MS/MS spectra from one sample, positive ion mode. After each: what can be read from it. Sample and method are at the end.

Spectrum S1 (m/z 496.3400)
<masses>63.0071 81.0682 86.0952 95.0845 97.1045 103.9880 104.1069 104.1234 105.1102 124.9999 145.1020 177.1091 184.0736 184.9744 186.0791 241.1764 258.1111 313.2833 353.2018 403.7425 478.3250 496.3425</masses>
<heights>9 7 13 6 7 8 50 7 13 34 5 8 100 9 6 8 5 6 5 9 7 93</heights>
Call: Lipid: LPC 16:0 (C24H50NO7P, [M+H]+). RT = 1174 s.
Annotated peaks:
  63.0071 CH3O3+
  86.0952 C5H12N+
  95.0845 C7H11+
  104.1069 C5H14NO+
  124.9999 C2H6O4P+
  478.3250 C24H49NO6P+
  496.3425 C24H51NO7P+ precursor

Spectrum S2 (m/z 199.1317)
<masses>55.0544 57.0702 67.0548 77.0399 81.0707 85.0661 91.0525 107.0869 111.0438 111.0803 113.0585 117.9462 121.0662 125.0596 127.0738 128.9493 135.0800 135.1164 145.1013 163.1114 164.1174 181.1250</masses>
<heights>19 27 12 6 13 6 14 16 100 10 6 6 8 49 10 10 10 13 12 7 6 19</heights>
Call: C11H19O3+; most likely C11H18O3 as [M+H]+. No structure assigned. Confidence 0.96. RT = 784 s.
Annotated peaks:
  55.0544 C4H7+
  57.0702 C4H9+
  67.0548 C5H7+
  111.0438 C6H7O2+
  111.0803 C7H11O+
  113.0585 C6H9O2+
  125.0596 C7H9O2+
  135.0800 C9H11O+
  135.1164 C10H15+
  145.1013 C11H13+
  163.1114 C11H15O+

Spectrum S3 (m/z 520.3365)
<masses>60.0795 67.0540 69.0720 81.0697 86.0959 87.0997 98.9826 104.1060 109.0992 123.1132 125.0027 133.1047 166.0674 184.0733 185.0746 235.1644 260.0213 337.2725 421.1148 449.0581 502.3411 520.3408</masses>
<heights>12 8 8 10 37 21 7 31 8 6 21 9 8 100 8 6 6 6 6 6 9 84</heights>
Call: Lipid: LPC 18:2 (C26H50NO7P, [M+H]+). RT = 1112 s.
Annotated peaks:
  60.0795 C3H10N+
  67.0540 C5H7+
  81.0697 C6H9+
  86.0959 C5H12N+
  104.1060 C5H14NO+
  184.0733 C5H15NO4P+
  337.2725 C21H37O3+
  520.3408 C26H51NO7P+ precursor

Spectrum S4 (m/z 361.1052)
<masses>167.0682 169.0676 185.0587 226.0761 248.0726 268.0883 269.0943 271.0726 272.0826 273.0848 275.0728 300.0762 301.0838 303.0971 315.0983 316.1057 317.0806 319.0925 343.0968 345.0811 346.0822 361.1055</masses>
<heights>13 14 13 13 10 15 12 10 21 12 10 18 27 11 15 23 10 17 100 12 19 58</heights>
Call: Ion formula C22H17O5+; adduct and structure open. Confidence 0.93. RT = 718 s.
Annotated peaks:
  185.0587 C12H9O2+
  226.0761 C18H10+•
  268.0883 C20H12O+•
  269.0943 C20H13O+
  272.0826 C19H12O2+•
  300.0762 C20H12O3+•
  301.0838 C20H13O3+
  317.0806 C20H13O4+
  343.0968 C22H15O4+
  346.0822 C21H14O5+•
  361.1055 C22H17O5+ precursor

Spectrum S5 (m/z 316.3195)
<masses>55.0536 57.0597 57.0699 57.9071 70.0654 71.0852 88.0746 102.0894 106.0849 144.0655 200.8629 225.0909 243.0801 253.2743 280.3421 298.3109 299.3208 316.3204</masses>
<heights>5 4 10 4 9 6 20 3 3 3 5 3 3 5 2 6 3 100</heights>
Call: C19H42NO2+; most likely C19H41NO2 as [M+H]+. No structure assigned. Confidence 0.94. RT = 901 s.
Ranked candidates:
  2-[2-hydroxyethyl(pentadecyl)amino]ethanol, CCCCCCCCCCCCCCCN(CCO)CCO as [M+H]+: 0.44
  FA 19:0, CCCCCCCCCCCCCCCCCCC(=O)O as [M+NH4]+: 0.10
  Methyl stearate, CCCCCCCCCCCCCCCCCC(=O)OC as [M+NH4]+: 0.08
  other: 0.38
Annotated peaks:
  55.0536 C4H7+
  57.0699 C4H9+
  70.0654 C4H8N+
  71.0852 C5H11+
  88.0746 C4H10NO+
  106.0849 C4H12NO2+
  316.3204 C19H42NO2+ precursor

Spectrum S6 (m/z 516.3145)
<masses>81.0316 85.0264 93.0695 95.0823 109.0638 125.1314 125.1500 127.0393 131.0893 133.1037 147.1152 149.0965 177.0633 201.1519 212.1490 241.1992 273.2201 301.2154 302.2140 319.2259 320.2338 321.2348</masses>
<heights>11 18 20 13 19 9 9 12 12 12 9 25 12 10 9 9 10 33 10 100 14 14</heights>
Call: Ion formula C26H46NO9+; adduct and structure open. Confidence 0.96. RT = 758 s.
Annotated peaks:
  93.0695 C7H9+
  109.0638 C7H9O+
  125.1314 C9H17+
  127.0393 C6H7O3+
  149.0965 C10H13O+
  273.2201 C19H29O+
  319.2259 C20H31O3+
  320.2338 C20H32O3+•

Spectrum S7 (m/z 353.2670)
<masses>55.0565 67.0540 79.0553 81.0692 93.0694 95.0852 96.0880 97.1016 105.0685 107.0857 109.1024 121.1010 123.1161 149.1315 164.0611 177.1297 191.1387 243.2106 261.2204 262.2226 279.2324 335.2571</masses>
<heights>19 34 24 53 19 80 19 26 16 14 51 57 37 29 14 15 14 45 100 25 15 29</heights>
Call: Ion formula C21H37O4+; adduct and structure open. Confidence 1.00. RT = 1067 s.
Annotated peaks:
  67.0540 C5H7+
  81.0692 C6H9+
  93.0694 C7H9+
  95.0852 C7H11+
  97.1016 C7H13+
  105.0685 C8H9+
  107.0857 C8H11+
  121.1010 C9H13+
  123.1161 C9H15+
  149.1315 C11H17+
  243.2106 C18H27+
  261.2204 C18H29O+
  335.2571 C21H35O3+

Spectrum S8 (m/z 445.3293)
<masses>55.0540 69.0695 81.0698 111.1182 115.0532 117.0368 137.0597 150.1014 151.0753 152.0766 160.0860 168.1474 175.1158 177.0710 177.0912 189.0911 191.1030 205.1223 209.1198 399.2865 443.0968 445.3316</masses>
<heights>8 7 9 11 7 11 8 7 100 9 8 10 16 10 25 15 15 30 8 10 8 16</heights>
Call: Ion formula C28H45O4+; adduct and structure open. Confidence 0.94. RT = 711 s.
Annotated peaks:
  55.0540 C4H7+
  69.0695 C5H9+
  81.0698 C6H9+
  115.0532 C9H7+
  137.0597 C8H9O2+
  151.0753 C9H11O2+
  177.0912 C11H13O2+
  189.0911 C12H13O2+
  205.1223 C13H17O2+
  399.2865 C26H39O3+
  445.3316 C28H45O4+ precursor

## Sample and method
Organism: Nepenthes x ventrata
Mass spectrometer: Bruker Daltonics maXis series
Preparation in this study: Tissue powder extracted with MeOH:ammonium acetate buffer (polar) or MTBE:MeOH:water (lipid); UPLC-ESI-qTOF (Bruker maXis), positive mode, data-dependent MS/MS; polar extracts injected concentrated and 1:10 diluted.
Method: concentrated injection, positive mode
Time: 72 h
Treatment: untreated (no prey)
Material: leaf blade
Extract: polar (methanol buffer)
Data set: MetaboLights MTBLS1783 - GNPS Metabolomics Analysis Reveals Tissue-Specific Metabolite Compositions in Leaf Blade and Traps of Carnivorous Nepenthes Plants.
